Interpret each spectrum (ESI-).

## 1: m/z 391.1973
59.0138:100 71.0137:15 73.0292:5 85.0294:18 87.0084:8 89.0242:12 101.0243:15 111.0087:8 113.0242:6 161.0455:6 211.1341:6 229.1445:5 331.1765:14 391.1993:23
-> Composition C18H31O9-; not identified further. Estimated probability 1.00. CE 27.5.
Peak formulas, by exact mass: 391.1993 C18H31O9- (precursor); 331.1765 C16H27O7- (C2H4O2 lost); 229.1445 C12H21O4- (C6H10O5 lost); 211.1341 C12H19O3- (C6H12O6 lost); 161.0455 C6H9O5-; 113.0242 C5H5O3-; 111.0087 C5H3O3-; 101.0243 C4H5O3-; 89.0242 C3H5O3-; 87.0084 C3H3O3-; 85.0294 C4H5O2-; 73.0292 C3H5O2-; 71.0137 C3H3O2-; 59.0138 C2H3O2-

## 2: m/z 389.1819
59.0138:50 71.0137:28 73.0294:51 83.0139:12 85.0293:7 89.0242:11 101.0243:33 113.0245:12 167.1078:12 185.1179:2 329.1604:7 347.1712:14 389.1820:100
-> Composition C18H29O9-; not identified further. Estimated probability 1.00. CE 27.5.
Peak formulas, by exact mass: 389.1820 C18H29O9- (precursor); 347.1712 C16H27O8- (C2H2O lost); 329.1604 C16H25O7- (C2H4O2 lost); 185.1179 C10H17O3-; 167.1078 C10H15O2-; 113.0245 C5H5O3-; 101.0243 C4H5O3-; 89.0242 C3H5O3-; 85.0293 C4H5O2-; 83.0139 C4H3O2-; 73.0294 C3H5O2-; 71.0137 C3H3O2-; 59.0138 C2H3O2-

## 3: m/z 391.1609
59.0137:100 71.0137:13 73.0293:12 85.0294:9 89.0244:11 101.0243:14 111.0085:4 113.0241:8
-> Composition C17H27O10-; not identified further. Estimated probability 1.00. CE 27.5.
Peak formulas, by exact mass: 113.0241 C5H5O3-; 111.0085 C5H3O3-; 101.0243 C4H5O3-; 89.0244 C3H5O3-; 85.0294 C4H5O2-; 73.0293 C3H5O2-; 71.0137 C3H3O2-; 59.0137 C2H3O2-

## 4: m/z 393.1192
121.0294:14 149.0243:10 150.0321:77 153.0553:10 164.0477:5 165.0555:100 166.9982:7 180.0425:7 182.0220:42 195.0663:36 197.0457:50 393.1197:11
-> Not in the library, but it fragments like 3-methoxy-4-[2-methoxy-4-(1,2,3-trihydroxypropyl)phenoxy]benzoic acid (COc1cc(C(=O)O)ccc1Oc1ccc(C(O)C(O)CO)cc1OC) offset by +30.0106 = +CH2O. (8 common, 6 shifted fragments) That gives C19H22O9 ([M-H]-). The link is tentative. CE 27.5.
Peak formulas, by exact mass: 393.1197 C19H21O9- (precursor); 197.0457 C9H9O5- (C10H12O4 lost); 195.0663 C10H11O4- (C9H10O5 lost); 182.0220 C8H6O5-•; 165.0555 C9H9O3-; 153.0553 C8H9O3-; 150.0321 C8H6O3-•; 149.0243 C8H5O3-; 121.0294 C7H5O2-

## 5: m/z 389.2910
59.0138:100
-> Composition C21H41O6-; not identified further. Estimated probability 0.98. CE 27.5.
Peak formulas, by exact mass: 59.0138 C2H3O2-

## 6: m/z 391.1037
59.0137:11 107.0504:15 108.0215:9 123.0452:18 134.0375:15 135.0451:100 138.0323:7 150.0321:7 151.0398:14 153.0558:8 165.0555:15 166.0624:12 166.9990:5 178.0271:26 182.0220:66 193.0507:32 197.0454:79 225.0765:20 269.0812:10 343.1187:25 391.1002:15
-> Composition C19H19O9-; not identified further. Estimated probability 0.95. CE 27.5.
Peak formulas, by exact mass: 391.1002 C19H19O9- (precursor); 225.0765 C11H13O5- (C8H6O4 lost); 197.0454 C9H9O5- (C10H10O4 lost); 193.0507 C10H9O4- (C9H10O5 lost); 182.0220 C8H6O5-•; 178.0271 C9H6O4-•; 165.0555 C9H9O3-; 153.0558 C8H9O3-; 151.0398 C8H7O3-; 135.0451 C8H7O2-; 134.0375 C8H6O2-•; 123.0452 C7H7O2-; 107.0504 C7H7O-; 59.0137 C2H3O2-

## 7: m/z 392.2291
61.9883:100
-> Composition C18H34NO8-; not identified further. Estimated probability 0.93. CE 27.5.

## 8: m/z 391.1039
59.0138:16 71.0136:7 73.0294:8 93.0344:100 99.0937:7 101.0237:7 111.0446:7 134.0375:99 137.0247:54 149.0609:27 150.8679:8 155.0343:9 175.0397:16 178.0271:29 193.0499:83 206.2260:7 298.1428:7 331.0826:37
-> Composition C19H19O9-; not identified further. Likely class: Cinnamic acids and derivatives. Estimated probability 0.98. CE 27.5.
Peak formulas, by exact mass: 331.0826 C17H15O7- (C2H4O2 lost); 178.0271 C9H6O4-•; 175.0397 C10H7O3-; 155.0343 C7H7O4-; 149.0609 C9H9O2-; 137.0247 C7H5O3-; 134.0375 C8H6O2-•; 111.0446 C6H7O2-; 101.0237 C4H5O3-; 93.0344 C6H5O-; 73.0294 C3H5O2-; 71.0136 C3H3O2-; 59.0138 C2H3O2-

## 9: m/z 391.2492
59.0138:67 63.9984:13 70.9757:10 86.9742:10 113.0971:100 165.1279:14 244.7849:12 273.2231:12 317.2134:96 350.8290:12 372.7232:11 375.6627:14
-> Composition C23H35O5-; not identified further. Estimated probability 0.99. CE 27.5.
Peak formulas, by exact mass: 317.2134 C20H29O3- (C3H6O2 lost); 273.2231 C19H29O- (C4H6O4 lost); 165.1279 C11H17O-; 113.0971 C7H13O-; 59.0138 C2H3O2-

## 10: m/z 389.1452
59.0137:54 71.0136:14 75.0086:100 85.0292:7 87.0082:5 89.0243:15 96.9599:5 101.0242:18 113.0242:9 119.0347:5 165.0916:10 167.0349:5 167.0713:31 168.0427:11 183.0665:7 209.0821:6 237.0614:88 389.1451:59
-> Likely formula C17H26O10 ([M-H]-, ion C17H25O10-). Estimated probability 0.88. CE 27.5.
Peak formulas, by exact mass: 389.1451 C17H25O10- (precursor); 237.0614 C8H13O8- (C9H12O2 lost); 209.0821 C11H13O4- (C6H12O6 lost); 183.0665 C9H11O4-; 168.0427 C8H8O4-•; 167.0713 C9H11O3-; 167.0349 C8H7O4-; 165.0916 C10H13O2-; 119.0347 C4H7O4-; 113.0242 C5H5O3-; 101.0242 C4H5O3-; 89.0243 C3H5O3-; 87.0082 C3H3O3-; 85.0292 C4H5O2-; 75.0086 C2H3O3-; 71.0136 C3H3O2-; 59.0137 C2H3O2-

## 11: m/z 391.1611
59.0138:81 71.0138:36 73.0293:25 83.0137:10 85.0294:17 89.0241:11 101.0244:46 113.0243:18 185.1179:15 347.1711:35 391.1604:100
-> Likely formula C17H28O10 ([M-H]-, ion C17H27O10-). Estimated probability 0.98. CE 27.5.
Peak formulas, by exact mass: 391.1604 C17H27O10- (precursor); 347.1711 C16H27O8- (CO2 lost); 185.1179 C10H17O3-; 113.0243 C5H5O3-; 101.0244 C4H5O3-; 89.0241 C3H5O3-; 85.0294 C4H5O2-; 83.0137 C4H3O2-; 73.0293 C3H5O2-; 71.0138 C3H3O2-; 59.0138 C2H3O2-

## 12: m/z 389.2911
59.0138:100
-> Composition C21H41O6-; not identified further. Estimated probability 0.98. CE 27.5.
Peak formulas, by exact mass: 59.0138 C2H3O2-

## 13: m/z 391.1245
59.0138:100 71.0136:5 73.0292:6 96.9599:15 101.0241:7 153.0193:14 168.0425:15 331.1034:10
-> Composition C16H23O11-; not identified further. Estimated probability 0.98. CE 27.5.
Candidates for C14H20O9 [M+CH3COO]-, with the chance of each: Koaburaside, COc1cc(OC2OC(CO)C(O)C(O)C2O)cc(OC)c1O (29%); Leonuriside A, COc1cc(O)cc(OC)c1OC1OC(CO)C(O)C(O)C1O (11%); COc1cccc(OOC2OC(CO)C(O)C(O)C2O)c1OC (3%); none of these (57%)
Peak formulas, by exact mass: 331.1034 C14H19O9- (C2H4O2 lost); 168.0425 C8H8O4-•; 153.0193 C7H5O4-; 101.0241 C4H5O3-; 73.0292 C3H5O2-; 71.0136 C3H3O2-; 59.0138 C2H3O2-

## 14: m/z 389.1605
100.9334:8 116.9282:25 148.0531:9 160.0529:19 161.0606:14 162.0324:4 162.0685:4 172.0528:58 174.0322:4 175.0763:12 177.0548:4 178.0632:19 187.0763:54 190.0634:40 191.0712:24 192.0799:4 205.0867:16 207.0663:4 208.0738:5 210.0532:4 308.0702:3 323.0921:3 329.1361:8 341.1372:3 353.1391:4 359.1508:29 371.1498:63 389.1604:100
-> Composition C21H25O7-; not identified further. Estimated probability 1.00. CE 27.5.
Peak formulas, by exact mass: 389.1604 C21H25O7- (precursor); 371.1498 C21H23O6- (H2O lost); 359.1508 C20H23O6- (CH2O lost); 353.1391 C21H21O5- (2 H2O lost); 323.0921 C19H15O5- (C2H10O2 lost); 207.0663 C11H11O4- (C10H14O3 lost); 205.0867 C12H13O3- (C9H12O4 lost); 191.0712 C11H11O3- (C10H14O4 lost); 190.0634 C11H10O3-•; 187.0763 C12H11O2-; 178.0632 C10H10O3-•; 175.0763 C11H11O2-; 172.0528 C11H8O2-•; 161.0606 C10H9O2-; 160.0529 C10H8O2-•; 148.0531 C9H8O2-•

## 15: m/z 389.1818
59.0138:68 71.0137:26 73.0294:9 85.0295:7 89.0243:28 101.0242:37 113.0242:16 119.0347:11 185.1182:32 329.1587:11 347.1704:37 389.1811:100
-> Composition C18H29O9-; not identified further. Estimated probability 1.00. CE 27.5.
Peak formulas, by exact mass: 389.1811 C18H29O9- (precursor); 185.1182 C10H17O3-; 119.0347 C4H7O4-; 113.0242 C5H5O3-; 101.0242 C4H5O3-; 89.0243 C3H5O3-; 85.0295 C4H5O2-; 73.0294 C3H5O2-; 71.0137 C3H3O2-; 59.0138 C2H3O2-

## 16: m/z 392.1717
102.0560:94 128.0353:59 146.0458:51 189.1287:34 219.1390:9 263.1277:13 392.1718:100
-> Likely formula C20H27NO7 ([M-H]-, ion C20H26NO7-). Likely class: Carboxylic acids and derivatives. Estimated probability 0.98. CE 27.5.
Candidates for C20H27NO7 [M-H]-, with the chance of each: CC(C=CC1(O)C(C)=CC(=O)CC1(C)C)=CC(=O)NC(CCC(=O)O)C(=O)O (42%); C=C1C(=O)CC2C3CCC(C(=O)NC(CCC(=O)O)C(=O)O)C12CC3(C)CO (in silico) (4%); none of these (54%)
Peak formulas, by exact mass: 392.1718 C20H26NO7- (precursor); 219.1390 C14H19O2- (C6H7NO5 lost); 189.1287 C13H17O-; 146.0458 C5H8NO4-; 128.0353 C5H6NO3-; 102.0560 C4H8NO2-

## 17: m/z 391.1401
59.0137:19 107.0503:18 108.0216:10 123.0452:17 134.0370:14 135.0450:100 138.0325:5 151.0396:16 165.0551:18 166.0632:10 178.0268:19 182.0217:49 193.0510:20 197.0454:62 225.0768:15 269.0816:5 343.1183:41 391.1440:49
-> Likely formula C20H24O8 ([M-H]-, ion C20H23O8-). Estimated probability 0.92. CE 27.5.
Peak formulas, by exact mass: 391.1440 C20H23O8- (precursor); 343.1183 C19H19O6- (CH4O2 lost); 269.0816 C16H13O4- (C4H10O4 lost); 225.0768 C11H13O5- (C9H10O3 lost); 197.0454 C9H9O5- (C11H14O3 lost); 193.0510 C10H9O4- (C10H14O4 lost); 182.0217 C8H6O5-•; 178.0268 C9H6O4-•; 166.0632 C9H10O3-•; 165.0551 C9H9O3-; 151.0396 C8H7O3-; 135.0450 C8H7O2-; 134.0370 C8H6O2-•; 123.0452 C7H7O2-; 107.0503 C7H7O-; 59.0137 C2H3O2-

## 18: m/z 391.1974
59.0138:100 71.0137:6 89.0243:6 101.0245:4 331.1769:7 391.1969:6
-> Composition C18H31O9-; not identified further. Likely class: Fatty Acyls. Estimated probability 1.00. CE 27.5.
Peak formulas, by exact mass: 391.1969 C18H31O9- (precursor); 331.1769 C16H27O7- (C2H4O2 lost); 101.0245 C4H5O3-; 89.0243 C3H5O3-; 71.0137 C3H3O2-; 59.0138 C2H3O2-

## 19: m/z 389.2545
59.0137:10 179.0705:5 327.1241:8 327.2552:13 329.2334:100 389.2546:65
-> Composition C20H37O7-; not identified further. Estimated probability 1.00. CE 27.5.
Peak formulas, by exact mass: 389.2546 C20H37O7- (precursor); 329.2334 C18H33O5- (C2H4O2 lost); 327.2552 C19H35O4- (CH2O3 lost); 59.0137 C2H3O2-

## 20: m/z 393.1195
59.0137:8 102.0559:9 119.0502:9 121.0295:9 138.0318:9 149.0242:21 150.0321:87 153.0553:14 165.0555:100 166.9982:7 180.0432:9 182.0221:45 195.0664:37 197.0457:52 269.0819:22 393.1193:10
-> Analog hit: methyl 4-[1,3-dihydroxy-1-(4-hydroxy-3-methoxyphenyl)propan-2-yl]oxy-3-methoxybenzoate | COC(=O)c1ccc(OC(CO)C(O)c2ccc(O)c(OC)c2)c(OC)c1 | [M-H]- | delta +15.9949 | +O. 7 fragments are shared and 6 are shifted. That gives C19H22O9 ([M-H]-). The link is tentative. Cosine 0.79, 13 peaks. CE 27.5.
Peak formulas, by exact mass: 393.1193 C19H21O9- (precursor); 197.0457 C9H9O5- (C10H12O4 lost); 195.0664 C10H11O4- (C9H10O5 lost); 182.0221 C8H6O5-•; 165.0555 C9H9O3-; 150.0321 C8H6O3-•; 149.0242 C8H5O3-; 121.0295 C7H5O2-

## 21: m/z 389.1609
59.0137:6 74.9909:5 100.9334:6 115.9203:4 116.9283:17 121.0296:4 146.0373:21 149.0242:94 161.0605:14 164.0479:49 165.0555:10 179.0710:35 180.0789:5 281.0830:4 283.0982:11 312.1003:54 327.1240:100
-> Likely formula C21H26O7 ([M-H]-, ion C21H25O7-). Estimated probability 0.96. CE 27.5.
Candidates for C21H26O7 [M-H]-, with the chance of each: COCC=Cc1ccc(OC(CO)C(O)c2ccc(O)c(OC)c2)c(OC)c1 (6%); COc1cc(C(OC)C(CO)Oc2ccc(C=CCO)cc2OC)ccc1O (in silico) (4%); none of these (90%)
Peak formulas, by exact mass: 327.1240 C19H19O5- (C2H6O2 lost); 312.1003 C18H16O5-•; 283.0982 C17H15O4- (C4H10O3 lost); 179.0710 C10H11O3-; 165.0555 C9H9O3-; 164.0479 C9H8O3-•; 161.0605 C10H9O2-; 149.0242 C8H5O3-; 146.0373 C9H6O2-•; 121.0296 C7H5O2-; 59.0137 C2H3O2-

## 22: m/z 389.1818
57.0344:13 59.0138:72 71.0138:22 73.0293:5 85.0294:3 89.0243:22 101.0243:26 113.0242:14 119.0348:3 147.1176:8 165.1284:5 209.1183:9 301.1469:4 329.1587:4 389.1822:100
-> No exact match. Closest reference: 12:4+3O fatty acyl hexoside, O=C(O)CC1CCC(=O)C1CC=CCCOC1OC(CO)C(O)C(O)C1O ([M-H]- 387.1661), shifted by +2.0157 (+H2). (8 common, 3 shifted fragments) That gives C18H30O9 ([M-H]-). The formula is firmer than the structure. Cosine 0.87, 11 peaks. CE 27.5.
Peak formulas, by exact mass: 389.1822 C18H29O9- (precursor); 209.1183 C12H17O3- (C6H12O6 lost); 165.1284 C11H17O-; 119.0348 C4H7O4-; 113.0242 C5H5O3-; 101.0243 C4H5O3-; 89.0243 C3H5O3-; 85.0294 C4H5O2-; 73.0293 C3H5O2-; 71.0138 C3H3O2-; 59.0138 C2H3O2-; 57.0344 C3H5O-

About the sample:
Species named by the depositors: Selaginella moellendorffii
Acquired on: Q Exactive
Title: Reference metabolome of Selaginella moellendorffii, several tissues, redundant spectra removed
